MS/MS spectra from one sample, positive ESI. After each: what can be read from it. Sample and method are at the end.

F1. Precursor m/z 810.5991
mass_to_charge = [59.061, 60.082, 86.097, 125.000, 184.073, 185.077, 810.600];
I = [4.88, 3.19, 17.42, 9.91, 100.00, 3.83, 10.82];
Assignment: PC 38:4, C46H84NO8P, [M+H]+; phosphatidylcholine by its class-specific fragments. Sum composition; the individual chains are not resolved. Eluted at 8.0 min.
Peak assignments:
  m/z 810.600 C46H85NO8P+ precursor
  m/z 125.000 C2H6O4P+
  m/z 86.097 C5H12N+

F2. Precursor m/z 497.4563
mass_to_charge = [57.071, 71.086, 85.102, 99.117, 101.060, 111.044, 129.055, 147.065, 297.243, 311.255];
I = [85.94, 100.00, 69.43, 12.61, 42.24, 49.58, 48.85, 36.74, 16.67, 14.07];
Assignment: The ion is C31H61O4+. Eluted at 8.1 min.
Peak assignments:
  m/z 297.243 C18H33O3+
  m/z 147.065 C6H11O4+
  m/z 129.055 C6H9O3+
  m/z 111.044 C6H7O2+
  m/z 101.060 C5H9O2+
  m/z 99.117 C7H15+
  m/z 85.102 C6H13+
  m/z 71.086 C5H11+
  m/z 57.071 C4H9+

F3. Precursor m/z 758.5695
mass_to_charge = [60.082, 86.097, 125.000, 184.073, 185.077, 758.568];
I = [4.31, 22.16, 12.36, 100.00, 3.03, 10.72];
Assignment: Fragments are those of a phosphatidylcholine. Mass fits PC 34:2, C42H80NO8P, as [M+H]+. Eluted at 8.1 min.
Peak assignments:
  m/z 758.568 C42H81NO8P+ precursor
  m/z 125.000 C2H6O4P+
  m/z 86.097 C5H12N+
  m/z 60.082 C3H10N+

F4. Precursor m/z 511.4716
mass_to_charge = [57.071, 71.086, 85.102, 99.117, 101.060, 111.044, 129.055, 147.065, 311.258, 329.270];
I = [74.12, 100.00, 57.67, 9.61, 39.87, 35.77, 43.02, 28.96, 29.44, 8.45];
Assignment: The ion is C32H63O4+. Eluted at 8.1 min.
Peak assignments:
  m/z 329.270 C19H37O4+ (loss of C13H26)
  m/z 311.258 C19H35O3+
  m/z 147.065 C6H11O4+
  m/z 129.055 C6H9O3+
  m/z 111.044 C6H7O2+
  m/z 101.060 C5H9O2+
  m/z 99.117 C7H15+
  m/z 85.102 C6H13+
  m/z 71.086 C5H11+
  m/z 57.071 C4H9+

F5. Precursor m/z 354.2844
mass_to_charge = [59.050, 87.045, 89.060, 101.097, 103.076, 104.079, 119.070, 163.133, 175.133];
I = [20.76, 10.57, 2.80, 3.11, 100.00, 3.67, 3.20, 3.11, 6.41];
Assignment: Likely formula C17H36O6 ([M+NH4]+, ion C17H40NO6+). Eluted at 8.1 min.
Peak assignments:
  m/z 175.133 C9H19O3+ (loss of C8H21NO3)
  m/z 103.076 C5H11O2+
  m/z 87.045 C4H7O2+
  m/z 59.050 C3H7O+
Structure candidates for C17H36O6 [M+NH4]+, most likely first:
  0.42 CCCCOCCOCCOCOCCOCCOCCCC
  0.58 not listed

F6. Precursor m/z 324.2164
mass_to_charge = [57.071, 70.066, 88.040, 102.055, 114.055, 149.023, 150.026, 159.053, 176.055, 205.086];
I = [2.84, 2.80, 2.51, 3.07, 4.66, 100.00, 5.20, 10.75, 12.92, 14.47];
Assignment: Likely formula C18H26O4 ([M+NH4]+, ion C18H30NO4+). Eluted at 8.1 min.
Peak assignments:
  m/z 149.023 C8H5O3+ (loss of C10H25NO)

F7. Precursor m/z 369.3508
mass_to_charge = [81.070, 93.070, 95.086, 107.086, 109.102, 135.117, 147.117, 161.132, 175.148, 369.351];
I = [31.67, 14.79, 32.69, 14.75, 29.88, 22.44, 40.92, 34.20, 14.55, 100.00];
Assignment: The ion is C27H45+. Likely class: Steroids and steroid derivatives. Eluted at 8.2 min.
Peak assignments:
  m/z 369.351 C27H45+ precursor
  m/z 175.148 C13H19+ (loss of C14H26)
  m/z 161.132 C12H17+
  m/z 147.117 C11H15+
  m/z 135.117 C10H15+
  m/z 109.102 C8H13+
  m/z 107.086 C8H11+
  m/z 95.086 C7H11+
  m/z 93.070 C7H9+
  m/z 81.070 C6H9+

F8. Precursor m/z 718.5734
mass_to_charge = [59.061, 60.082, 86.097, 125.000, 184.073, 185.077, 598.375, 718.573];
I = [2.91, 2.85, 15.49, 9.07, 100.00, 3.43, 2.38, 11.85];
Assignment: [M+H]+ of PC O-32:1, C40H80NO7P (rule-based lipid annotation). Eluted at 8.2 min.
Peak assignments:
  m/z 718.573 C40H81NO7P+ precursor
  m/z 125.000 C2H6O4P+
  m/z 86.097 C5H12N+

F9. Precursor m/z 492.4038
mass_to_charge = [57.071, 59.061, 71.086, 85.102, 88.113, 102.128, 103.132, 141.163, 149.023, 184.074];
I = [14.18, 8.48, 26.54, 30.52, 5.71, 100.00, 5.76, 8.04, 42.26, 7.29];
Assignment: The ion is C30H54NO4+. Eluted at 8.2 min.
Peak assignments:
  m/z 149.023 C8H5O3+
  m/z 141.163 C10H21+
  m/z 85.102 C6H13+
  m/z 71.086 C5H11+
  m/z 57.071 C4H9+

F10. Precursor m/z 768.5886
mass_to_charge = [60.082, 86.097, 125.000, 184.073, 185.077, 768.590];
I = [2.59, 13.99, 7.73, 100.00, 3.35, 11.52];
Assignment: [M+H]+ of PC O-36:4, C44H82NO7P (rule-based lipid annotation). Sum composition; the individual chains are not resolved. Eluted at 8.2 min.
Peak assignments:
  m/z 768.590 C44H83NO7P+ precursor
  m/z 125.000 C2H6O4P+
  m/z 86.097 C5H12N+

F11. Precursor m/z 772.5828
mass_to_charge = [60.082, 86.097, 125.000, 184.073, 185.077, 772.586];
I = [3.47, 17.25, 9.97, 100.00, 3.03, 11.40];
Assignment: The ion is C43H83NO8P+. Eluted at 8.2 min.
Peak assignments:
  m/z 772.586 C43H83NO8P+ precursor
  m/z 125.000 C2H6O4P+
  m/z 86.097 C5H12N+

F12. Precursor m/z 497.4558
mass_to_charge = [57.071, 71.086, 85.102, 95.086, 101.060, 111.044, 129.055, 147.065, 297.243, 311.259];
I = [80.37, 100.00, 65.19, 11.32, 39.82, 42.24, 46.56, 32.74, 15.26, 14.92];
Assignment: The ion is C31H61O4+. Eluted at 8.2 min.
Peak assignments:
  m/z 311.259 C19H35O3+ (loss of C12H26O)
  m/z 297.243 C18H33O3+
  m/z 147.065 C6H11O4+
  m/z 129.055 C6H9O3+
  m/z 111.044 C6H7O2+
  m/z 101.060 C5H9O2+
  m/z 95.086 C7H11+
  m/z 85.102 C6H13+
  m/z 71.086 C5H11+
  m/z 57.071 C4H9+

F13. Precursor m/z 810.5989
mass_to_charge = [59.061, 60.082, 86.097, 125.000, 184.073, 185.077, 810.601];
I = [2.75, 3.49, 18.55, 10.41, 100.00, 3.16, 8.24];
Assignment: [M+H]+ of PC 38:4, C46H84NO8P (rule-based lipid annotation). Only the total of carbons and double bonds is known. Eluted at 8.3 min.
Peak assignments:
  m/z 810.601 C46H85NO8P+ precursor
  m/z 125.000 C2H6O4P+
  m/z 86.097 C5H12N+

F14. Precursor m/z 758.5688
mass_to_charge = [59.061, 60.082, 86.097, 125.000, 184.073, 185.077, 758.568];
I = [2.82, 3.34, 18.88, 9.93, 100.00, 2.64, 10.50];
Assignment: PC 34:2, C42H80NO8P, [M+H]+; phosphatidylcholine by its class-specific fragments. Eluted at 8.3 min.
Peak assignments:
  m/z 758.568 C42H81NO8P+ precursor
  m/z 125.000 C2H6O4P+
  m/z 86.097 C5H12N+

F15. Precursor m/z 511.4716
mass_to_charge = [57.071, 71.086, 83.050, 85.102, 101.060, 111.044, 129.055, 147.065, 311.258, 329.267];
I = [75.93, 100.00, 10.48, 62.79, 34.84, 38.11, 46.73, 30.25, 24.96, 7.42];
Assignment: The ion is C32H63O4+. Likely class: Fatty Acyls. Eluted at 8.3 min.
Peak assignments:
  m/z 311.258 C19H35O3+
  m/z 147.065 C6H11O4+
  m/z 129.055 C6H9O3+
  m/z 111.044 C6H7O2+
  m/z 101.060 C5H9O2+
  m/z 85.102 C6H13+
  m/z 83.050 C5H7O+
  m/z 71.086 C5H11+
  m/z 57.071 C4H9+

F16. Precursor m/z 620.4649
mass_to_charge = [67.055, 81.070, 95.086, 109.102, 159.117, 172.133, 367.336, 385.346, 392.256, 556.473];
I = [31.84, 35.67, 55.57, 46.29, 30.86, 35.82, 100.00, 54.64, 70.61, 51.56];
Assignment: Level 4: C33H66NO7P | [M+H]+. Eluted at 8.3 min.
Peak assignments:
  m/z 392.256 C19H39NO5P+
  m/z 172.133 C9H18NO2+
  m/z 159.117 C12H15+
  m/z 109.102 C8H13+
  m/z 95.086 C7H11+
  m/z 81.070 C6H9+
  m/z 67.055 C5H7+

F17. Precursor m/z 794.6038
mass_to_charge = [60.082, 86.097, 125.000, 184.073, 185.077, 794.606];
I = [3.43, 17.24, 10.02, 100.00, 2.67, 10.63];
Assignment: Level 3: PC O-38:5 | C46H84NO7P | [M+H]+. Only the total of carbons and double bonds is known. Eluted at 8.3 min.
Peak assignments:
  m/z 794.606 C46H85NO7P+ precursor
  m/z 125.000 C2H6O4P+
  m/z 86.097 C5H12N+

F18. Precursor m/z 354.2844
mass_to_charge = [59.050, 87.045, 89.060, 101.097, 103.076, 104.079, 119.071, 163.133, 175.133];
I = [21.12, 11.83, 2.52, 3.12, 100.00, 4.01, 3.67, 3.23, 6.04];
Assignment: Likely formula C17H36O6 ([M+NH4]+, ion C17H40NO6+). Eluted at 8.3 min.
Peak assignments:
  m/z 175.133 C9H19O3+ (loss of C8H21NO3)
  m/z 103.076 C5H11O2+
  m/z 87.045 C4H7O2+
  m/z 59.050 C3H7O+
Structure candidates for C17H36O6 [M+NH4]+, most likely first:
  0.42 CCCCOCCOCCOCOCCOCCOCCCC
  0.58 not listed

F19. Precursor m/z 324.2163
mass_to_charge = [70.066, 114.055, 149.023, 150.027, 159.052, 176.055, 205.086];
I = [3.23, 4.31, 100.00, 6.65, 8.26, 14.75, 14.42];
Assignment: Likely formula C18H26O4 ([M+NH4]+, ion C18H30NO4+). Eluted at 8.3 min.
Peak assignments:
  m/z 149.023 C8H5O3+ (loss of C10H25NO)

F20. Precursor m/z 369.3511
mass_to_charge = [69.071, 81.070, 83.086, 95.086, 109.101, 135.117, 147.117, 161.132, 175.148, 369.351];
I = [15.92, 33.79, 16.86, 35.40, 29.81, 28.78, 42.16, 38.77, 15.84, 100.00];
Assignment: The ion is C27H45+. Likely class: Steroids and steroid derivatives. Eluted at 8.4 min.
Peak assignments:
  m/z 369.351 C27H45+ precursor
  m/z 175.148 C13H19+ (loss of C14H26)
  m/z 161.132 C12H17+
  m/z 147.117 C11H15+
  m/z 135.117 C10H15+
  m/z 109.101 C8H13+
  m/z 95.086 C7H11+
  m/z 83.086 C6H11+
  m/z 81.070 C6H9+
  m/z 69.071 C5H9+

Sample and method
Sample origin: Homo sapiens
Sample: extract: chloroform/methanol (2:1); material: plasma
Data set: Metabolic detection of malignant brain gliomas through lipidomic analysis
